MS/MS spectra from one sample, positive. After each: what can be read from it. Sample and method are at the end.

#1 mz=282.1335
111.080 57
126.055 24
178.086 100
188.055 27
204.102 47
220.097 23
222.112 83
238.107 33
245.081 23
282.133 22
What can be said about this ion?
C14H20NO5+; most likely C14H19NO5 as [M+H]+. No structure assigned. Eluted at 3.1 min.
Annotated peaks: m/z 111.080 C7H11O+ (C7H9NO4 lost) | m/z 126.055 C6H8NO2+ (C8H12O3 lost) | m/z 178.086 C10H12NO2+ (C4H8O3 lost) | m/z 188.055 C7H10NO5+ (C7H10 lost) | m/z 204.102 C12H14NO2+ (C2H6O3 lost) | m/z 220.097 C12H14NO3+ (C2H6O2 lost) | m/z 222.112 C12H16NO3+ (C2H4O2 lost) | m/z 238.107 C12H16NO4+ (C2H4O lost) | m/z 282.133 C14H20NO5+ (precursor)

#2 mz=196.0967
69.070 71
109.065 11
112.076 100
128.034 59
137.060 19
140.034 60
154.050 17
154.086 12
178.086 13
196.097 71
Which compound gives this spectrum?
Composition C10H14NO3+; not identified further. Eluted at 3.1 min.
Annotated peaks: m/z 69.070 C5H9+ (C5H5NO3 lost) | m/z 109.065 C7H9O+ (C3H5NO2 lost) | m/z 112.076 C6H10NO+ (C4H4O2 lost) | m/z 128.034 C5H6NO3+ (C5H8 lost) | m/z 137.060 C8H9O2+ (C2H5NO lost) | m/z 140.034 C6H6NO3+ (C4H8 lost) | m/z 154.050 C7H8NO3+ (C3H6 lost) | m/z 154.086 C8H12NO2+ (C2H2O lost) | m/z 178.086 C10H12NO2+ (H2O lost) | m/z 196.097 C10H14NO3+ (precursor)

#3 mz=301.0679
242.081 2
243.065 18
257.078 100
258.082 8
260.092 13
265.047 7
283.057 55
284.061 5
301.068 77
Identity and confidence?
C14H14NaO6+; most likely C14H14O6 as [M+Na]+. No structure assigned. Eluted at 3.5 min.
Candidates for C14H14O6 [M+Na]+, with the chance of each: Alternarienonic acid, COc1cc(O)c(C(=O)O)c(C2=C(C)CC(O)C2=O)c1: 0.12 | COc1cc(O)c2c(c1)C(C(=O)O)=C(C)CC(O)C2=O: 0.03 | none of these: 0.85
Annotated peaks: m/z 243.065 C14H11O4+ (H3NaO2 lost) | m/z 257.078 C13H14NaO4+ (CO2 lost) | m/z 283.057 C14H12NaO5+ (H2O lost) | m/z 301.068 C14H14NaO6+ (precursor)

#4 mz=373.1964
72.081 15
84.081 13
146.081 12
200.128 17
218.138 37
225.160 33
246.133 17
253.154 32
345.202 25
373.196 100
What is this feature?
C17H29N2O7+; most likely C17H28N2O7 as [M+H]+. No structure assigned. Eluted at 3.1 min.
Annotated peaks: m/z 72.081 C4H10N+ | m/z 84.081 C5H10N+ | m/z 146.081 C6H12NO3+ | m/z 200.128 C10H18NO3+ (C7H11NO4 lost) | m/z 218.138 C10H20NO4+ (C7H9NO3 lost) | m/z 225.160 C12H21N2O2+ (C5H8O5 lost) | m/z 246.133 C11H20NO5+ (C6H9NO2 lost) | m/z 253.154 C13H21N2O3+ (C4H8O4 lost) | m/z 345.202 C16H29N2O6+ (CO lost) | m/z 373.196 C17H29N2O7+ (precursor)

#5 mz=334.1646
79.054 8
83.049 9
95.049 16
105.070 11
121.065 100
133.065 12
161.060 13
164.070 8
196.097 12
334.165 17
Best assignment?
C18H24NO5+; most likely C18H23NO5 as [M+H]+. No structure assigned. Eluted at 3.3 min.
Annotated peaks: m/z 79.054 C6H7+ | m/z 83.049 C5H7O+ | m/z 95.049 C6H7O+ | m/z 105.070 C8H9+ | m/z 121.065 C8H9O+ | m/z 133.065 C9H9O+ | m/z 161.060 C10H9O2+ (C8H15NO3 lost) | m/z 164.070 C9H10NO2+ (C9H14O3 lost) | m/z 196.097 C10H14NO3+ (C8H10O2 lost) | m/z 334.165 C18H24NO5+ (precursor)

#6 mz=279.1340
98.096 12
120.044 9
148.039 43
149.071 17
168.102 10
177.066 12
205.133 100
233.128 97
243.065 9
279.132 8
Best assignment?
Ion formula probably C14H19N2O4+. Eluted at 3.2 min.
Annotated peaks: m/z 98.096 C6H12N+ (C8H7NO4 lost) | m/z 120.044 C7H6NO+ (C7H13NO3 lost) | m/z 148.039 C8H6NO2+ (C6H13NO2 lost) | m/z 149.071 C8H9N2O+ (C6H10O3 lost) | m/z 168.102 C9H14NO2+ (C5H5NO2 lost) | m/z 177.066 C9H9N2O2+ (C5H10O2 lost) | m/z 205.133 C12H17N2O+ (C2H2O3 lost) | m/z 233.128 C13H17N2O2+ (CH2O2 lost) | m/z 279.132 C14H19N2O4+ (precursor)

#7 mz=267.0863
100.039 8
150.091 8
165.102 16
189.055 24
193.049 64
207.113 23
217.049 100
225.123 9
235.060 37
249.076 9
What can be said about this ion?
C13H15O6+; most likely C13H14O6 as [M+H]+. No structure assigned. Eluted at 3.0 min.
Annotated peaks: m/z 189.055 C11H9O3+ (C2H6O3 lost) | m/z 193.049 C10H9O4+ (C3H6O2 lost) | m/z 217.049 C12H9O4+ (CH6O2 lost) | m/z 235.060 C12H11O5+ (CH4O lost) | m/z 249.076 C13H13O5+ (H2O lost)

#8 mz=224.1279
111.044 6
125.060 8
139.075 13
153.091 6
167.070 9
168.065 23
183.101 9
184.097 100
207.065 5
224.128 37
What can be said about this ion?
Composition C12H18NO3+; not identified further. Eluted at 3.4 min.
Annotated peaks: m/z 111.044 C6H7O2+ (C6H11NO lost) | m/z 125.060 C7H9O2+ (C5H9NO lost) | m/z 139.075 C8H11O2+ (C4H7NO lost) | m/z 153.091 C9H13O2+ (C3H5NO lost) | m/z 167.070 C9H11O3+ (C3H7N lost) | m/z 168.065 C8H10NO3+ (C4H8 lost) | m/z 183.101 C10H15O3+ (C2H3N lost) | m/z 184.097 C9H14NO3+ (C3H4 lost) | m/z 224.128 C12H18NO3+ (precursor)

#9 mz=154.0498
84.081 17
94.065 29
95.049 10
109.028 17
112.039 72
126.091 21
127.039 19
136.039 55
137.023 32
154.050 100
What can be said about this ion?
Composition C7H8NO3+; not identified further. Eluted at 3.1 min.
Annotated peaks: m/z 95.049 C6H7O+ (CHNO2 lost) | m/z 109.028 C6H5O2+ (CH3NO lost) | m/z 112.039 C5H6NO2+ (C2H2O lost) | m/z 127.039 C6H7O3+ (HCN lost) | m/z 136.039 C7H6NO2+ (H2O lost) | m/z 137.023 C7H5O3+ (NH3 lost) | m/z 154.050 C7H8NO3+ (precursor)

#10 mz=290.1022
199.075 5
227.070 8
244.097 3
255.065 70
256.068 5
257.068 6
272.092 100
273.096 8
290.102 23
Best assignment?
Composition C15H16NO5+; not identified further. Eluted at 3.2 min.
Annotated peaks: m/z 199.075 C13H11O2+ (C2H5NO3 lost) | m/z 227.070 C14H11O3+ (CH5NO2 lost) | m/z 255.065 C15H11O4+ (H2O + NH3 lost) | m/z 272.092 C15H14NO4+ (H2O lost) | m/z 290.102 C15H16NO5+ (precursor)

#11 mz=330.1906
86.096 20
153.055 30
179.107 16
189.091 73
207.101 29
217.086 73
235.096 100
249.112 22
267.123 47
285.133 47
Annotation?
Composition C16H28NO6+; not identified further. Eluted at 3.1 min.
Annotated peaks: m/z 153.055 C8H9O3+ (C8H19NO3 lost) | m/z 179.107 C11H15O2+ (C5H13NO4 lost) | m/z 217.086 C13H13O3+ (C3H15NO3 lost) | m/z 235.096 C13H15O4+ (C3H13NO2 lost) | m/z 249.112 C14H17O4+ (C2H11NO2 lost) | m/z 267.123 C14H19O5+ (C2H9NO lost) | m/z 285.133 C14H21O6+ (C2H7N lost)

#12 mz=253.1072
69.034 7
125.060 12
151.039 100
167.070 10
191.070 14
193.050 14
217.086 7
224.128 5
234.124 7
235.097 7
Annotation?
C13H17O5+; most likely C13H16O5 as [M+H]+. No structure assigned. Likely class: Organooxygen compounds. Eluted at 3.2 min.
Annotated peaks: m/z 69.034 C4H5O+ (C9H12O4 lost) | m/z 125.060 C7H9O2+ (C6H8O3 lost) | m/z 151.039 C8H7O3+ (C5H10O2 lost) | m/z 167.070 C9H11O3+ (C4H6O2 lost) | m/z 191.070 C11H11O3+ (C2H6O2 lost) | m/z 193.050 C10H9O4+ (C3H8O lost) | m/z 217.086 C13H13O3+ (2 H2O lost) | m/z 235.097 C13H15O4+ (H2O lost)

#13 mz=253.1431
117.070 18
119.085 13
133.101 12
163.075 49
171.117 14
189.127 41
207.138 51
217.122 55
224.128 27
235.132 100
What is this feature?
C14H21O4+; most likely C14H20O4 as [M+H]+. No structure assigned. Eluted at 3.5 min.
Annotated peaks: m/z 117.070 C9H9+ (C5H12O4 lost) | m/z 119.085 C9H11+ (C5H10O4 lost) | m/z 133.101 C10H13+ (C4H8O4 lost) | m/z 163.075 C10H11O2+ (C4H10O2 lost) | m/z 171.117 C13H15+ (CH6O4 lost) | m/z 189.127 C13H17O+ (CH2O2 + H2O lost) | m/z 207.138 C13H19O2+ (CH2O2 lost) | m/z 217.122 C14H17O2+ (2 H2O lost) | m/z 235.132 C14H19O3+ (H2O lost)

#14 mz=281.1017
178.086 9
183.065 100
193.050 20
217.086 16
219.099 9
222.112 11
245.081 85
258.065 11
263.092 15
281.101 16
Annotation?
C14H17O6+; most likely C14H16O6 as [M+H]+. No structure assigned. Eluted at 3.3 min.
Annotated peaks: m/z 183.065 C9H11O4+ (C5H6O2 lost) | m/z 193.050 C10H9O4+ (C4H8O2 lost) | m/z 217.086 C13H13O3+ (CH2O2 + H2O lost) | m/z 245.081 C14H13O4+ (2 H2O lost) | m/z 263.092 C14H15O5+ (H2O lost) | m/z 281.101 C14H17O6+ (precursor)

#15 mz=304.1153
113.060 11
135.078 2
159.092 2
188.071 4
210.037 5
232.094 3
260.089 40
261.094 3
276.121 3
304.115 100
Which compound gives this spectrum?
C14H19NNaO5+; most likely C14H19NO5 as [M+Na]+. No structure assigned. Eluted at 3.2 min.
Annotated peaks: m/z 113.060 C6H9O2+ (C8H10NNaO3 lost) | m/z 135.078 C7H12NaO+ (C7H7NO4 lost) | m/z 188.071 C11H10NO2+ (C3H9NaO3 lost) | m/z 210.037 C7H9NNaO5+ (C7H10 lost) | m/z 232.094 C11H15NNaO3+ (C3H4O2 lost) | m/z 260.089 C12H15NNaO4+ (C2H4O lost) | m/z 276.121 C13H19NNaO4+ (CO lost) | m/z 304.115 C14H19NNaO5+ (precursor)

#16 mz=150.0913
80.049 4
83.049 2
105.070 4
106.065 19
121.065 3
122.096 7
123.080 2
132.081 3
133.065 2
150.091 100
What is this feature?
Composition C9H12NO+; not identified further. Eluted at 3.1 min.
Annotated peaks: m/z 80.049 C5H6N+ (C4H6O lost) | m/z 83.049 C5H7O+ (C4H5N lost) | m/z 105.070 C8H9+ (CH3NO lost) | m/z 106.065 C7H8N+ (C2H4O lost) | m/z 121.065 C8H9O+ (CH3N lost) | m/z 122.096 C8H12N+ (CO lost) | m/z 123.080 C8H11O+ (HCN lost) | m/z 132.081 C9H10N+ (H2O lost) | m/z 133.065 C9H9O+ (NH3 lost) | m/z 150.091 C9H12NO+ (precursor)

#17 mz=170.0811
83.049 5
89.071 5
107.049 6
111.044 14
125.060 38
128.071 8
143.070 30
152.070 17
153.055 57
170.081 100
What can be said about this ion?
Composition C8H12NO3+; not identified further. Eluted at 3.2 min.
Annotated peaks: m/z 83.049 C5H7O+ (C3H5NO2 lost) | m/z 107.049 C7H7O+ (CH5NO2 lost) | m/z 111.044 C6H7O2+ (C2H5NO lost) | m/z 125.060 C7H9O2+ (CH3NO lost) | m/z 128.071 C6H10NO2+ (C2H2O lost) | m/z 143.070 C7H11O3+ (HCN lost) | m/z 152.070 C8H10NO2+ (H2O lost) | m/z 153.055 C8H9O3+ (NH3 lost) | m/z 170.081 C8H12NO3+ (precursor)

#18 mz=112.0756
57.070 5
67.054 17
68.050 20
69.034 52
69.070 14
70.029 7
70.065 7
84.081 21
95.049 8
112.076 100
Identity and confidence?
Composition C6H10NO+; not identified further. Eluted at 3.1 min.
Annotated peaks: m/z 57.070 C4H9+ (C2HNO lost) | m/z 67.054 C5H7+ (CH3NO lost) | m/z 68.050 C4H6N+ (C2H4O lost) | m/z 69.034 C4H5O+ (C2H5N lost) | m/z 69.070 C5H9+ (HNCO lost) | m/z 70.029 C3H4NO+ (C3H6 lost) | m/z 70.065 C4H8N+ (C2H2O lost) | m/z 84.081 C5H10N+ (CO lost) | m/z 95.049 C6H7O+ (NH3 lost) | m/z 112.076 C6H10NO+ (precursor)

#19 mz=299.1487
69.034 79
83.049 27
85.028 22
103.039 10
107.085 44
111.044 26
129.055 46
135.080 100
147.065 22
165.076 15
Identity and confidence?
C15H23O6+; most likely C15H22O6 as [M+H]+. No structure assigned. Eluted at 3.3 min.
Candidates for C15H22O6 [M+H]+, with the chance of each: Cc1ccc(C2OCC(O)C(C(O)C(O)CO)O2)cc1C: 0.14 | Cc1ccc(C2OC(CO)C(O)C(C(O)CO)O2)cc1C: 0.11 | Cc1ccc(C2OCC(O)C(C(O)C(O)CO)O2)c(C)c1: 0.05 | none of these: 0.70
Annotated peaks: m/z 69.034 C4H5O+ | m/z 83.049 C5H7O+ | m/z 85.028 C4H5O2+ | m/z 103.039 C4H7O3+ (C11H16O3 lost) | m/z 107.085 C8H11+ (C7H12O6 lost) | m/z 111.044 C6H7O2+ (C9H16O4 lost) | m/z 129.055 C6H9O3+ (C9H14O3 lost) | m/z 135.080 C9H11O+ (C6H12O5 lost) | m/z 147.065 C6H11O4+ (C9H12O2 lost) | m/z 165.076 C6H13O5+ (C9H10O lost)

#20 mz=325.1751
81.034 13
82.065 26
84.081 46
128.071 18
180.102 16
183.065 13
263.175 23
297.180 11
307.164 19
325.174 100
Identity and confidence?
C16H25N2O5+; most likely C16H24N2O5 as [M+H]+. No structure assigned. Eluted at 3.3 min.
Annotated peaks: m/z 81.034 C5H5O+ | m/z 82.065 C5H8N+ | m/z 84.081 C5H10N+ | m/z 128.071 C6H10NO2+ (C10H15NO3 lost) | m/z 180.102 C10H14NO2+ (C6H11NO3 lost) | m/z 183.065 C9H11O4+ (C7H14N2O lost) | m/z 263.175 C15H23N2O2+ (CH2O3 lost) | m/z 297.180 C15H25N2O4+ (CO lost) | m/z 307.164 C16H23N2O4+ (H2O lost) | m/z 325.174 C16H25N2O5+ (precursor)

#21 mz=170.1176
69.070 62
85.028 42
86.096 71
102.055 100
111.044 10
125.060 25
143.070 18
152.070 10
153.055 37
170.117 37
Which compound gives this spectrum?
Composition C9H16NO2+; not identified further. Eluted at 3.3 min.
Annotated peaks: m/z 69.070 C5H9+ (C4H7NO2 lost) | m/z 85.028 C4H5O2+ (C5H11N lost) | m/z 86.096 C5H12N+ (C4H4O2 lost) | m/z 102.055 C4H8NO2+ (C5H8 lost) | m/z 111.044 C6H7O2+ (C3H9N lost) | m/z 125.060 C7H9O2+ (C2H7N lost) | m/z 170.117 C9H16NO2+ (precursor)

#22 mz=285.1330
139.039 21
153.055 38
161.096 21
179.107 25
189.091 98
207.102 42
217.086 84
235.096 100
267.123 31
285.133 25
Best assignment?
Composition C14H21O6+; not identified further. Eluted at 3.1 min.
Annotated peaks: m/z 139.039 C7H7O3+ (C7H14O3 lost) | m/z 153.055 C8H9O3+ (C6H12O3 lost) | m/z 161.096 C11H13O+ (C3H8O5 lost) | m/z 179.107 C11H15O2+ (C3H6O4 lost) | m/z 189.091 C12H13O2+ (C2H8O4 lost) | m/z 207.102 C12H15O3+ (C2H6O3 lost) | m/z 217.086 C13H13O3+ (CH8O3 lost) | m/z 235.096 C13H15O4+ (CH6O2 lost) | m/z 267.123 C14H19O5+ (H2O lost) | m/z 285.133 C14H21O6+ (precursor)

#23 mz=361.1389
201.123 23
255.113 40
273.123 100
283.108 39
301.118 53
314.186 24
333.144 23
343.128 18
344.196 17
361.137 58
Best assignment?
C18H21N2O6+; most likely C18H20N2O6 as [M+H]+. No structure assigned. Eluted at 3.1 min.
Candidates for C18H20N2O6 [M+H]+, with the chance of each: CC1=C(CCC(=O)O)C(=Cc2[nH]c(C=O)c(C)c2CCC(=O)O)NC1=O (in silico): 0.09 | Cc1c(-c2[nH]c(C=O)c(CCC(=O)O)c2C)[nH]c(C=O)c1CCC(=O)O (in silico): 0.03 | Cc1c(C=O)[nH]c(-c2[nH]c(C=O)c(C)c2CCC(=O)O)c1CCC(=O)O (in silico): 0.03 | none of these: 0.85
Annotated peaks: m/z 255.113 C15H15N2O2+ (C3H6O4 lost) | m/z 273.123 C15H17N2O3+ (C3H4O3 lost) | m/z 283.108 C16H15N2O3+ (C2H6O3 lost) | m/z 301.118 C16H17N2O4+ (C2H4O2 lost) | m/z 333.144 C17H21N2O5+ (CO lost) | m/z 343.128 C18H19N2O5+ (H2O lost) | m/z 361.137 C18H21N2O6+ (precursor)

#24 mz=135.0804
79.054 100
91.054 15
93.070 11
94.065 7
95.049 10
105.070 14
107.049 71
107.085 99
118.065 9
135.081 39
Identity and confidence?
Composition C9H11O+; not identified further. Eluted at 3.3 min.
Annotated peaks: m/z 79.054 C6H7+ (C3H4O lost) | m/z 91.054 C7H7+ (C2H4O lost) | m/z 93.070 C7H9+ (C2H2O lost) | m/z 95.049 C6H7O+ (C3H4 lost) | m/z 105.070 C8H9+ (CH2O lost) | m/z 107.049 C7H7O+ (C2H4 lost) | m/z 107.085 C8H11+ (CO lost) | m/z 135.081 C9H11O+ (precursor)

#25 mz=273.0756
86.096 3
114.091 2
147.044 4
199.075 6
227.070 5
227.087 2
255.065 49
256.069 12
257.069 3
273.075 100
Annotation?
C15H13O5+; most likely C15H12O5 as [M+H]+. No structure assigned. Eluted at 3.3 min.
Annotated peaks: m/z 147.044 C9H7O2+ (C6H6O3 lost) | m/z 199.075 C13H11O2+ (C2H2O3 lost) | m/z 227.070 C14H11O3+ (CH2O2 lost) | m/z 255.065 C15H11O4+ (H2O lost) | m/z 273.075 C15H13O5+ (precursor)

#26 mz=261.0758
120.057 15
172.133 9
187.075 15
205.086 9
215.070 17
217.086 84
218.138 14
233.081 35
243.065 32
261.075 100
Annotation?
Composition C14H13O5+; not identified further. Possibly formed in the source. Eluted at 3.4 min.
Annotated peaks: m/z 120.057 C8H8O+• | m/z 187.075 C12H11O2+ (C2H2O3 lost) | m/z 205.086 C12H13O3+ (C2O2 lost) | m/z 215.070 C13H11O3+ (CH2O2 lost) | m/z 217.086 C13H13O3+ (CO2 lost) | m/z 233.081 C13H13O4+ (CO lost) | m/z 243.065 C14H11O4+ (H2O lost) | m/z 261.075 C14H13O5+ (precursor)

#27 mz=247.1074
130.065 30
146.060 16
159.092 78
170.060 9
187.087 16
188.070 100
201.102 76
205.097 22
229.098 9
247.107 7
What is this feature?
[M+H]+ of N-Acetyltryptophan (C13H14N2O3); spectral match. CC(O)=NC(Cc1c[nH]c2ccccc12)C(=O)O. Eluted at 3.1 min.
Annotated peaks: m/z 130.065 C9H8N+ indolylmethyl (quinolinium) | m/z 146.060 C9H8NO+ (C4H7NO2 lost) | m/z 159.092 C10H11N2+ tryptophan immonium | m/z 170.060 C11H8NO+ (C2H7NO2 lost) | m/z 187.087 C11H11N2O+ (C2H4O2 lost) | m/z 188.070 C11H10NO2+ (C2H5NO lost) | m/z 201.102 C12H13N2O+ (CH2O2 lost) | m/z 205.097 C11H13N2O2+ (C2H2O lost) | m/z 247.107 C13H15N2O3+ (precursor)

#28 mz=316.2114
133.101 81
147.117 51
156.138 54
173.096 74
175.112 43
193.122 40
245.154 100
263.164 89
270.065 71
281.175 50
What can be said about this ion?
Composition C16H30NO5+; not identified further. Eluted at 3.2 min.
Annotated peaks: m/z 133.101 C10H13+ (C6H17NO5 lost) | m/z 147.117 C11H15+ (C5H15NO5 lost) | m/z 156.138 C9H18NO+ (C7H12O4 lost) | m/z 173.096 C12H13O+ (C4H17NO4 lost) | m/z 245.154 C16H21O2+ (H9NO3 lost) | m/z 263.164 C16H23O3+ (2 H2O + NH3 lost) | m/z 281.175 C16H25O4+ (H2O + NH3 lost)

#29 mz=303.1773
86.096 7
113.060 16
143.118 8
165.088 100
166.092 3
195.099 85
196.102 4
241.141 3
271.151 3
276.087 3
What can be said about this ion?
Composition C11H23N6O4+; not identified further. Eluted at 3.1 min.
Annotated peaks: m/z 86.096 C5H12N+ | m/z 113.060 C6H9O2+ (C5H14N6O2 lost) | m/z 143.118 C7H15N2O+ (C4H8N4O3 lost) | m/z 165.088 C6H9N6+ (C5H14O4 lost)

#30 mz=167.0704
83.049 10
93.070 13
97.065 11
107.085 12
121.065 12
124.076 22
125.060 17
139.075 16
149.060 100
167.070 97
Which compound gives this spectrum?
Composition C9H11O3+; not identified further. Eluted at 3.3 min.
Annotated peaks: m/z 83.049 C5H7O+ (C4H4O2 lost) | m/z 93.070 C7H9+ (C2H2O3 lost) | m/z 97.065 C6H9O+ (C3H2O2 lost) | m/z 121.065 C8H9O+ (CH2O2 lost) | m/z 125.060 C7H9O2+ (C2H2O lost) | m/z 139.075 C8H11O2+ (CO lost) | m/z 149.060 C9H9O2+ (H2O lost) | m/z 167.070 C9H11O3+ (precursor)

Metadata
Organism or sample type: Alternaria
Acquired on: Q Exactive
Material: fungal culture extract
Extract: ethyl acetate
Time: 3 weeks
Method: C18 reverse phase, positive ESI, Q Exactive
Study: Chemical and Genetic Fungal Diversity
